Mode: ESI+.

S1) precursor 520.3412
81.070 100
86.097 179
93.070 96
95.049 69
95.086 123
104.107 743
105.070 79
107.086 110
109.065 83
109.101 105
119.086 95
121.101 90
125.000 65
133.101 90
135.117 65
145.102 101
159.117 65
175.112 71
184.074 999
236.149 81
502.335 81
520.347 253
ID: LPC 18:2, C26H50NO7P, [M+H]+; lysophosphatidylcholine by its class-specific fragments. Observed at 593 s.
Peak assignments: 520.347 C26H51NO7P+ precursor; 184.074 C5H15NO4P+; 175.112 C12H15O+; 159.117 C12H15+; 145.102 C11H13+; 135.117 C10H15+; 133.101 C10H13+; 125.000 C2H6O4P+; 121.101 C9H13+; 119.086 C9H11+; 109.101 C8H13+; 109.065 C7H9O+; 107.086 C8H11+; 105.070 C8H9+; 104.107 C5H14NO+; 95.086 C7H11+; 95.049 C6H7O+; 93.070 C7H9+; 86.097 C5H12N+; 81.070 C6H9+

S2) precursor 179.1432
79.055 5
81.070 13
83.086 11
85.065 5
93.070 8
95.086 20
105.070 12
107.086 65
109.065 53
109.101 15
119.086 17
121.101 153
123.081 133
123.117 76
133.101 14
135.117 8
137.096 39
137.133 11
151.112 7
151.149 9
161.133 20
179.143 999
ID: The ion is C12H19O+. Estimated probability 1.00. Observed at 598 s.
Peak assignments: 179.143 C12H19O+ precursor; 161.133 C12H17+ (H2O lost); 151.149 C11H19+ (CO lost); 151.112 C10H15O+ (C2H4 lost); 137.133 C10H17+ (C2H2O lost); 137.096 C9H13O+ (C3H6 lost); 135.117 C10H15+ (C2H4O lost); 133.101 C10H13+ (C2H6O lost); 123.117 C9H15+ (C3H4O lost); 123.081 C8H11O+ (C4H8 lost); 121.101 C9H13+ (C3H6O lost); 119.086 C9H11+ (C3H8O lost); 109.101 C8H13+ (C4H6O lost); 109.065 C7H9O+ (C5H10 lost); 107.086 C8H11+ (C4H8O lost); 105.070 C8H9+ (C4H10O lost); 95.086 C7H11+ (C5H8O lost); 93.070 C7H9+ (C5H10O lost); 83.086 C6H11+ (C6H8O lost); 81.070 C6H9+ (C6H10O lost)

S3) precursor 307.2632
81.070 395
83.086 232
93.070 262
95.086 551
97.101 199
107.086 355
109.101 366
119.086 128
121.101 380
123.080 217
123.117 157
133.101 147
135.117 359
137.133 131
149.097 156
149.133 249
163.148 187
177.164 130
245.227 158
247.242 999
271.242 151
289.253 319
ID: The ion is C20H35O2+. Estimated probability 1.00. Observed at 622 s.
Peak assignments: 289.253 C20H33O+ (H2O lost); 271.242 C20H31+ (2 H2O lost); 247.242 C18H31+ (C2H4O2 lost); 245.227 C18H29+ (C2H6O2 lost); 177.164 C13H21+; 163.148 C12H19+; 149.133 C11H17+; 149.097 C10H13O+; 137.133 C10H17+; 135.117 C10H15+; 133.101 C10H13+; 123.117 C9H15+; 123.080 C8H11O+; 121.101 C9H13+; 119.086 C9H11+; 109.101 C8H13+; 107.086 C8H11+; 97.101 C7H13+; 95.086 C7H11+; 93.070 C7H9+; 83.086 C6H11+; 81.070 C6H9+

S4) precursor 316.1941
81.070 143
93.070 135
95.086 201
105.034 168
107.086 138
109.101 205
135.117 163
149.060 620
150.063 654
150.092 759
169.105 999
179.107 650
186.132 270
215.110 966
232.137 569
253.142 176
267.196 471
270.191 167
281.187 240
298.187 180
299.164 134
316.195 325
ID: Ion formula probably C16H30NO3S+. Estimated probability 0.53. Observed at 590 s.
Peak assignments: 316.195 C16H30NO3S+ precursor; 267.196 C16H27O3+ (H3NS lost); 232.137 C11H22NO2S+ (C5H8O lost); 215.110 C11H19O2S+; 186.132 C10H20NS+; 179.107 C11H15O2+; 169.105 C10H17S+; 150.092 C9H12NO+; 149.060 C9H9O2+; 135.117 C10H15+; 109.101 C8H13+; 107.086 C8H11+; 105.034 C7H5O+; 95.086 C7H11+; 93.070 C7H9+; 81.070 C6H9+

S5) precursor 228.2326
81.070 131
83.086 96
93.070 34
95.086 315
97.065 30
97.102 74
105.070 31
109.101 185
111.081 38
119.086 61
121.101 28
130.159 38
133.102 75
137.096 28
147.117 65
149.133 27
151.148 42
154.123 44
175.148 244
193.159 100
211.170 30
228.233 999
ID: Likely formula C14H29NO ([M+H]+, ion C14H30NO+). Estimated probability 0.93. Observed at 630 s.
Peak assignments: 228.233 C14H30NO+ precursor; 151.148 C11H19+ (C3H11NO lost); 130.159 C8H20N+ (C6H10O lost); 121.101 C9H13+; 111.081 C7H11O+; 109.101 C8H13+; 97.102 C7H13+; 97.065 C6H9O+; 95.086 C7H11+; 93.070 C7H9+; 83.086 C6H11+; 81.070 C6H9+
Chance of each structure for C14H29NO [M+H]+: 2-aminotetradec-3-en-1-ol, CCCCCCCCCCC=CC(N)CO (27%); something else (73%)

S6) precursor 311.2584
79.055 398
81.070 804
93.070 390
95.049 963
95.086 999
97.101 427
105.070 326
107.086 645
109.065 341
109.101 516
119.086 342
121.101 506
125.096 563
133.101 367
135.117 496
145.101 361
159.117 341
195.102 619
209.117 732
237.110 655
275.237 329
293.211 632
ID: The ion is C19H35O3+. Estimated probability 0.99. Observed at 589 s.
Peak assignments: 275.237 C19H31O+ (2 H2O lost); 159.117 C12H15+; 145.101 C11H13+; 135.117 C10H15+; 133.101 C10H13+; 125.096 C8H13O+; 121.101 C9H13+; 119.086 C9H11+; 109.101 C8H13+; 109.065 C7H9O+; 107.086 C8H11+; 105.070 C8H9+; 97.101 C7H13+; 95.086 C7H11+; 95.049 C6H7O+; 93.070 C7H9+; 81.070 C6H9+; 79.055 C6H7+

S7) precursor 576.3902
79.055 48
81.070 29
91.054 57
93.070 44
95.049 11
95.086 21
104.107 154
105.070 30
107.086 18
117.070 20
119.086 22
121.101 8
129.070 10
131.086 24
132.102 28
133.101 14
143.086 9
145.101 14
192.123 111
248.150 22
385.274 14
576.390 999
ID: The ion is C33H54NO7+. Estimated probability 0.99. Observed at 593 s.
Peak assignments: 576.390 C33H54NO7+ precursor; 385.274 C25H37O3+; 248.150 C11H22NO5+; 192.123 C8H18NO4+; 145.101 C11H13+; 143.086 C11H11+; 133.101 C10H13+; 132.102 C6H14NO2+; 131.086 C10H11+; 129.070 C10H9+; 121.101 C9H13+; 119.086 C9H11+; 117.070 C9H9+; 107.086 C8H11+; 105.070 C8H9+; 104.107 C5H14NO+; 95.086 C7H11+; 95.049 C6H7O+; 93.070 C7H9+; 91.054 C7H7+; 81.070 C6H9+; 79.055 C6H7+

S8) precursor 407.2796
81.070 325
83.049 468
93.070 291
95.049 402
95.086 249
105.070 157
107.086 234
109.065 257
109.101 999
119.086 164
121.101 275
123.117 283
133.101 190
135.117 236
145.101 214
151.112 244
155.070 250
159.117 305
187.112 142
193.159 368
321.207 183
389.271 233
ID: The ion is C24H39O5+. Estimated probability 1.00. Observed at 607 s.
Peak assignments: 321.207 C19H29O4+ (C5H10O lost); 193.159 C13H21O+; 187.112 C13H15O+; 159.117 C12H15+; 155.070 C8H11O3+; 151.112 C10H15O+; 145.101 C11H13+; 135.117 C10H15+; 133.101 C10H13+; 123.117 C9H15+; 121.101 C9H13+; 119.086 C9H11+; 109.101 C8H13+; 109.065 C7H9O+; 107.086 C8H11+; 105.070 C8H9+; 95.086 C7H11+; 95.049 C6H7O+; 93.070 C7H9+; 83.049 C5H7O+; 81.070 C6H9+

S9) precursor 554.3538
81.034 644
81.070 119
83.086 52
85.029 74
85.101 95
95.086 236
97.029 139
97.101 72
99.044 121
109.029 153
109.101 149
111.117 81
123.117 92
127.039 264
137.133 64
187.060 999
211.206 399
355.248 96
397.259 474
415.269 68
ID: Likely formula C26H48O11 ([M+NH4]+, ion C26H52NO11+). Estimated probability 0.99. Observed at 608 s.
Peak assignments: 211.206 C14H27O+; 187.060 C8H11O5+; 137.133 C10H17+; 127.039 C6H7O3+; 123.117 C9H15+; 111.117 C8H15+; 109.101 C8H13+; 109.029 C6H5O2+; 99.044 C5H7O2+; 97.101 C7H13+; 97.029 C5H5O2+; 95.086 C7H11+; 85.101 C6H13+; 85.029 C4H5O2+; 83.086 C6H11+; 81.070 C6H9+; 81.034 C5H5O+

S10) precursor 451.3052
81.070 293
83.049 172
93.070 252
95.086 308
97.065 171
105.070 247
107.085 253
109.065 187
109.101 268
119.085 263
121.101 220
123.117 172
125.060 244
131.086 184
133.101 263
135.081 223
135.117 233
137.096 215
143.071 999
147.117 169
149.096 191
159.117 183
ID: Likely formula C26H42O6 ([M+H]+, ion C26H43O6+). Estimated probability 0.83. Observed at 621 s.
Peak assignments: 159.117 C12H15+; 149.096 C10H13O+; 147.117 C11H15+; 143.071 C7H11O3+; 137.096 C9H13O+; 135.117 C10H15+; 135.081 C9H11O+; 133.101 C10H13+; 131.086 C10H11+; 125.060 C7H9O2+; 123.117 C9H15+; 121.101 C9H13+; 119.085 C9H11+; 109.101 C8H13+; 109.065 C7H9O+; 107.085 C8H11+; 105.070 C8H9+; 97.065 C6H9O+; 95.086 C7H11+; 93.070 C7H9+; 83.049 C5H7O+; 81.070 C6H9+

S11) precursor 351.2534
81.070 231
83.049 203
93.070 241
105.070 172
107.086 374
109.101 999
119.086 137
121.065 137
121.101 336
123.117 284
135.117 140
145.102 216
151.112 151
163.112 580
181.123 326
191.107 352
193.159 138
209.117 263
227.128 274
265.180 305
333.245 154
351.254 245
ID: Likely formula C21H34O4 ([M+H]+, ion C21H35O4+). Estimated probability 0.87. Observed at 623 s.
Peak assignments: 351.254 C21H35O4+ precursor; 265.180 C16H25O3+ (C5H10O lost); 227.128 C12H19O4+; 209.117 C12H17O3+; 193.159 C13H21O+; 191.107 C12H15O2+; 181.123 C11H17O2+; 163.112 C11H15O+; 151.112 C10H15O+; 145.102 C11H13+; 135.117 C10H15+; 123.117 C9H15+; 121.101 C9H13+; 121.065 C8H9O+; 119.086 C9H11+; 109.101 C8H13+; 107.086 C8H11+; 105.070 C8H9+; 93.070 C7H9+; 83.049 C5H7O+; 81.070 C6H9+

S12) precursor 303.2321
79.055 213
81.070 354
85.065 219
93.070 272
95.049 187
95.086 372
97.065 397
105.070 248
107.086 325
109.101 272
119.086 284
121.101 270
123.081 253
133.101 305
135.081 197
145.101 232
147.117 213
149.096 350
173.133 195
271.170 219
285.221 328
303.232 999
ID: The ion is C20H31O2+. Estimated probability 1.00. Observed at 625 s.
Peak assignments: 303.232 C20H31O2+ precursor; 285.221 C20H29O+ (H2O lost); 173.133 C13H17+; 149.096 C10H13O+; 147.117 C11H15+; 145.101 C11H13+; 135.081 C9H11O+; 133.101 C10H13+; 123.081 C8H11O+; 121.101 C9H13+; 119.086 C9H11+; 109.101 C8H13+; 107.086 C8H11+; 105.070 C8H9+; 97.065 C6H9O+; 95.086 C7H11+; 95.049 C6H7O+; 93.070 C7H9+; 85.065 C5H9O+; 81.070 C6H9+; 79.055 C6H7+

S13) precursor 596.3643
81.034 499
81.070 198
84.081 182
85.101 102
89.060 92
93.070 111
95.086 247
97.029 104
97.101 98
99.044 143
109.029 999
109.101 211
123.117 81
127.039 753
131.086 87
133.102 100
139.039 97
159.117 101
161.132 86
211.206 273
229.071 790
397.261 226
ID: Likely formula C28H50O12 ([M+NH4]+, ion C28H54NO12+). Class: Saccharolipids. Estimated probability 0.96. Observed at 627 s.
Peak assignments: 229.071 C10H13O6+; 211.206 C14H27O+; 161.132 C12H17+; 159.117 C12H15+; 139.039 C7H7O3+; 133.102 C10H13+; 131.086 C10H11+; 127.039 C6H7O3+; 123.117 C9H15+; 109.101 C8H13+; 109.029 C6H5O2+; 99.044 C5H7O2+; 97.101 C7H13+; 97.029 C5H5O2+; 95.086 C7H11+; 93.070 C7H9+; 89.060 C4H9O2+; 85.101 C6H13+; 81.070 C6H9+; 81.034 C5H5O+
Chance of each structure for C28H50O12 [M+NH4]+: Ustilipid F3, CCCCCCCCCCCCCC(=O)OC1C(OC(C)=O)C(CO)OC(OCC(O)C(O)CO)C1OC(C)=O (7%); CCCCCCCCCCCCCC(=O)OC1C(O)C(COC(C)=O)OC(OCC(O)C(O)CO)C1OC(C)=O (in silico) (3%); something else (90%)

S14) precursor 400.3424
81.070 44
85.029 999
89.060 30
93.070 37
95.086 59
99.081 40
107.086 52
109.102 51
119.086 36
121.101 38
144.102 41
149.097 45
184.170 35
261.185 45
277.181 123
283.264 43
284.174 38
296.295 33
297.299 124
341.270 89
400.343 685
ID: Fragments are those of a acylcarnitine. Mass fits CAR 16:0, C23H45NO4, as [M+H]+. Observed at 601 s.
Peak assignments: 400.343 C23H46NO4+ precursor; 341.270 C20H37O4+ (C3H9N lost); 283.264 C18H35O2+; 149.097 C10H13O+; 144.102 C7H14NO2+; 109.102 C8H13+; 107.086 C8H11+; 99.081 C6H11O+; 95.086 C7H11+; 85.029 C4H5O2+; 81.070 C6H9+

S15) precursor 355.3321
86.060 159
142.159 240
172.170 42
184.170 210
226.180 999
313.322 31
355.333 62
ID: Likely formula C21H42N2O2 ([M+H]+, ion C21H43N2O2+). Estimated probability 0.90. Observed at 627 s.
Peak assignments: 355.333 C21H43N2O2+ precursor; 226.180 C13H24NO2+; 184.170 C11H22NO+; 172.170 C10H22NO+; 142.159 C9H20N+; 86.060 C4H8NO+

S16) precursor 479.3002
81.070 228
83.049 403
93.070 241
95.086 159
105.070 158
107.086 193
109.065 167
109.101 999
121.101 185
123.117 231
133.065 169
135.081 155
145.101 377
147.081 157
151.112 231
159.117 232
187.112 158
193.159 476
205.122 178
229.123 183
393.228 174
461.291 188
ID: The ion is C27H43O7+. Estimated probability 1.00. Observed at 610 s.
Peak assignments: 461.291 C27H41O6+ (H2O lost); 393.228 C22H33O6+ (C5H10O lost); 229.123 C15H17O2+; 205.122 C13H17O2+; 193.159 C13H21O+; 187.112 C13H15O+; 159.117 C12H15+; 151.112 C10H15O+; 147.081 C10H11O+; 145.101 C11H13+; 135.081 C9H11O+; 133.065 C9H9O+; 123.117 C9H15+; 121.101 C9H13+; 109.101 C8H13+; 109.065 C7H9O+; 107.086 C8H11+; 105.070 C8H9+; 95.086 C7H11+; 93.070 C7H9+; 83.049 C5H7O+; 81.070 C6H9+

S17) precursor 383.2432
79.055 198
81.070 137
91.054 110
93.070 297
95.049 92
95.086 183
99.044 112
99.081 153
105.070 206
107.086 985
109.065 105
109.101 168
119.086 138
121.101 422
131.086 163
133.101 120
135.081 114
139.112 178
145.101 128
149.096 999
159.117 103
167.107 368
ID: The ion is C21H35O6+. Estimated probability 0.99. Observed at 598 s.
Peak assignments: 167.107 C10H15O2+; 159.117 C12H15+; 149.096 C10H13O+; 145.101 C11H13+; 139.112 C9H15O+; 135.081 C9H11O+; 133.101 C10H13+; 131.086 C10H11+; 121.101 C9H13+; 119.086 C9H11+; 109.101 C8H13+; 109.065 C7H9O+; 107.086 C8H11+; 105.070 C8H9+; 99.081 C6H11O+; 99.044 C5H7O2+; 95.086 C7H11+; 95.049 C6H7O+; 93.070 C7H9+; 91.054 C7H7+; 81.070 C6H9+; 79.055 C6H7+

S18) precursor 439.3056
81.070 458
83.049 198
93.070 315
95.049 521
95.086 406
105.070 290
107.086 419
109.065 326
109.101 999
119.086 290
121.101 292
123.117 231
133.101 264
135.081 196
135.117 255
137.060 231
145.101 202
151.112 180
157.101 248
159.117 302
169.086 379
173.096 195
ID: Likely formula C25H42O6 ([M+H]+, ion C25H43O6+). Estimated probability 0.89. Observed at 610 s.
Peak assignments: 173.096 C12H13O+; 169.086 C9H13O3+; 159.117 C12H15+; 157.101 C12H13+; 151.112 C10H15O+; 145.101 C11H13+; 137.060 C8H9O2+; 135.117 C10H15+; 135.081 C9H11O+; 133.101 C10H13+; 123.117 C9H15+; 121.101 C9H13+; 119.086 C9H11+; 109.101 C8H13+; 109.065 C7H9O+; 107.086 C8H11+; 105.070 C8H9+; 95.086 C7H11+; 95.049 C6H7O+; 93.070 C7H9+; 83.049 C5H7O+; 81.070 C6H9+

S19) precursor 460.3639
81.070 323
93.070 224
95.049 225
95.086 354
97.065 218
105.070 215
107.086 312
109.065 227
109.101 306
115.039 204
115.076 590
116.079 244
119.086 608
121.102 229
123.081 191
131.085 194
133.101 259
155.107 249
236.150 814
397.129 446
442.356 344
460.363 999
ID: Level 4: C25H49NO6 | [M+H]+. Observed at 604 s.
Peak assignments: 460.363 C25H50NO6+ precursor; 236.150 C10H22NO5+; 155.107 C9H15O2+; 133.101 C10H13+; 131.085 C10H11+; 123.081 C8H11O+; 121.102 C9H13+; 119.086 C9H11+; 115.076 C6H11O2+; 115.039 C5H7O3+; 109.101 C8H13+; 109.065 C7H9O+; 107.086 C8H11+; 105.070 C8H9+; 97.065 C6H9O+; 95.086 C7H11+; 95.049 C6H7O+; 93.070 C7H9+; 81.070 C6H9+

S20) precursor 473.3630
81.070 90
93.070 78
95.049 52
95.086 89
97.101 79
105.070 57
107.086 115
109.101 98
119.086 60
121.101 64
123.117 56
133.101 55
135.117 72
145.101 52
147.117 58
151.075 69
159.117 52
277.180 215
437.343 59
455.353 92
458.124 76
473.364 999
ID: The ion is C30H49O4+. Estimated probability 1.00. Observed at 608 s.
Peak assignments: 473.364 C30H49O4+ precursor; 455.353 C30H47O3+ (H2O lost); 437.343 C30H45O2+ (2 H2O lost); 277.180 C17H25O3+; 159.117 C12H15+; 151.075 C9H11O2+; 147.117 C11H15+; 145.101 C11H13+; 135.117 C10H15+; 133.101 C10H13+; 123.117 C9H15+; 121.101 C9H13+; 119.086 C9H11+; 109.101 C8H13+; 107.086 C8H11+; 105.070 C8H9+; 97.101 C7H13+; 95.086 C7H11+; 95.049 C6H7O+; 93.070 C7H9+; 81.070 C6H9+

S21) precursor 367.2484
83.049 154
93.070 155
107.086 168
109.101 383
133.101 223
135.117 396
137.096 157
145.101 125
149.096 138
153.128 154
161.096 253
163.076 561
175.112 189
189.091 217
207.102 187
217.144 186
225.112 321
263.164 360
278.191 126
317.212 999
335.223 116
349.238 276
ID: The ion is C21H35O5+. Estimated probability 1.00. Observed at 619 s.
Peak assignments: 349.238 C21H33O4+ (H2O lost); 335.223 C20H31O4+ (CH4O lost); 317.212 C20H29O3+ (CH6O2 lost); 263.164 C16H23O3+; 225.112 C12H17O4+; 217.144 C11H21O4+; 207.102 C12H15O3+; 189.091 C12H13O2+; 175.112 C12H15O+; 163.076 C10H11O2+; 161.096 C11H13O+; 153.128 C10H17O+; 149.096 C10H13O+; 145.101 C11H13+; 137.096 C9H13O+; 135.117 C10H15+; 133.101 C10H13+; 109.101 C8H13+; 107.086 C8H11+; 93.070 C7H9+; 83.049 C5H7O+

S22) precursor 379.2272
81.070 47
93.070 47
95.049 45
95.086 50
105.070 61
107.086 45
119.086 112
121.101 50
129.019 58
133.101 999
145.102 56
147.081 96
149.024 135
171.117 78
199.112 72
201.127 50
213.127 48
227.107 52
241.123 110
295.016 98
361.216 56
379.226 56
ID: The ion is C25H31O3+. Estimated probability 0.99. Observed at 624 s.
Peak assignments: 379.226 C25H31O3+ precursor; 361.216 C25H29O2+ (H2O lost); 241.123 C16H17O2+; 227.107 C15H15O2+; 213.127 C15H17O+; 201.127 C14H17O+; 199.112 C14H15O+; 171.117 C13H15+; 149.024 C8H5O3+; 147.081 C10H11O+; 145.102 C11H13+; 133.101 C10H13+; 121.101 C9H13+; 119.086 C9H11+; 107.086 C8H11+; 105.070 C8H9+; 95.086 C7H11+; 95.049 C6H7O+; 93.070 C7H9+; 81.070 C6H9+

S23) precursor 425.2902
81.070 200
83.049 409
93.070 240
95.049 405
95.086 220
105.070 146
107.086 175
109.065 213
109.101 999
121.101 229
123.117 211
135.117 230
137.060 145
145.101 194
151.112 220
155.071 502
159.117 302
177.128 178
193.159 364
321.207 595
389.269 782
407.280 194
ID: The ion is C24H41O6+. Estimated probability 1.00. Observed at 607 s.
Peak assignments: 407.280 C24H39O5+ (H2O lost); 389.269 C24H37O4+ (2 H2O lost); 321.207 C19H29O4+; 193.159 C13H21O+; 177.128 C12H17O+; 159.117 C12H15+; 155.071 C8H11O3+; 151.112 C10H15O+; 145.101 C11H13+; 137.060 C8H9O2+; 135.117 C10H15+; 123.117 C9H15+; 121.101 C9H13+; 109.101 C8H13+; 109.065 C7H9O+; 107.086 C8H11+; 105.070 C8H9+; 95.086 C7H11+; 95.049 C6H7O+; 93.070 C7H9+; 83.049 C5H7O+; 81.070 C6H9+

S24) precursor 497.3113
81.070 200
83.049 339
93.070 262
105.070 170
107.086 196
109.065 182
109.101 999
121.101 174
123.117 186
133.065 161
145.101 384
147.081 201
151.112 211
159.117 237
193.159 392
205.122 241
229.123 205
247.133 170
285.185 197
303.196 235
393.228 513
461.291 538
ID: The ion is C27H45O8+. Estimated probability 0.98. Observed at 611 s.
Peak assignments: 461.291 C27H41O6+ (2 H2O lost); 393.228 C22H33O6+; 303.196 C19H27O3+; 247.133 C15H19O3+; 229.123 C15H17O2+; 205.122 C13H17O2+; 193.159 C13H21O+; 159.117 C12H15+; 151.112 C10H15O+; 147.081 C10H11O+; 145.101 C11H13+; 133.065 C9H9O+; 123.117 C9H15+; 121.101 C9H13+; 109.101 C8H13+; 109.065 C7H9O+; 107.086 C8H11+; 105.070 C8H9+; 93.070 C7H9+; 83.049 C5H7O+; 81.070 C6H9+

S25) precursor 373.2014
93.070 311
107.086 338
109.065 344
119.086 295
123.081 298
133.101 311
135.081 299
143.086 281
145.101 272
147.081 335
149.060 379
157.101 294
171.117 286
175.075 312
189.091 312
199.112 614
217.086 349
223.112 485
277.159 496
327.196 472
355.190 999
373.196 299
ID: The ion is C22H29O5+. Estimated probability 1.00. Observed at 609 s.
Peak assignments: 355.190 C22H27O4+ (H2O lost); 327.196 C21H27O3+ (CH2O2 lost); 277.159 C20H21O+ (C2H8O4 lost); 223.112 C16H15O+; 217.086 C13H13O3+; 199.112 C14H15O+; 189.091 C12H13O2+; 175.075 C11H11O2+; 171.117 C13H15+; 157.101 C12H13+; 149.060 C9H9O2+; 147.081 C10H11O+; 145.101 C11H13+; 143.086 C11H11+; 135.081 C9H11O+; 133.101 C10H13+; 123.081 C8H11O+; 119.086 C9H11+; 109.065 C7H9O+; 107.086 C8H11+; 93.070 C7H9+

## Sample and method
Source given for the study: Ocean Environmental Samples
Instrument: Q Exactive
Sample: method: Q Exactive LC-MS
Data set: 220420 PlumesBlooms EnvMetabOrbi
Tags: Ocean
Accession: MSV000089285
